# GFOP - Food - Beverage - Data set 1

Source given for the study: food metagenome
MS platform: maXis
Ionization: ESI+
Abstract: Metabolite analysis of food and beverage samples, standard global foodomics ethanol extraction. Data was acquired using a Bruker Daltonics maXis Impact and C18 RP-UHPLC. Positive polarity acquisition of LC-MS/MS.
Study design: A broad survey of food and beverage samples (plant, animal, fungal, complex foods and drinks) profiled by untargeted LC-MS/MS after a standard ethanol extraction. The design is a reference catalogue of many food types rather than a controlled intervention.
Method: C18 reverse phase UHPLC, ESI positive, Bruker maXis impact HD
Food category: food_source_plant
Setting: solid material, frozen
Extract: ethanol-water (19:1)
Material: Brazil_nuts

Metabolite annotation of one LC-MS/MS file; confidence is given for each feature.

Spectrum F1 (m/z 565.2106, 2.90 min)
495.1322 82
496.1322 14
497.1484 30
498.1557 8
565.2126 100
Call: Composition C22H38NaO15+; not identified further.
Peaks:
  m/z 495.1322 C17H28NaO15+
  m/z 565.2126 C22H38NaO15+ (precursor)

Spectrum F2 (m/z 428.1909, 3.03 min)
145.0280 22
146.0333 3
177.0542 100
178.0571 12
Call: Composition C20H30NO9+; not identified further.
Peaks:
  m/z 145.0280 C9H5O2+
  m/z 177.0542 C10H9O3+

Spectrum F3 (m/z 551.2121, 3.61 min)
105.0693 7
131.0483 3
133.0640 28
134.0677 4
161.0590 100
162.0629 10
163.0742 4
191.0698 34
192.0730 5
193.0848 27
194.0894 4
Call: Level 3: related to the [M+H-H2O]+ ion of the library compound, COc1ccc(C(OC2OC(CO)C(O)C(O)C2O)C(CO)Oc2ccc(C=CCO)cc2OC)cc1O, with +CH2O (+30.0106 Da). Ion formula C27H35O12+.
Peaks:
  m/z 105.0693 C8H9+
  m/z 131.0483 C9H7O+
  m/z 133.0640 C9H9O+
  m/z 161.0590 C10H9O2+
  m/z 163.0742 C10H11O2+
  m/z 191.0698 C11H11O3+
  m/z 193.0848 C11H13O3+
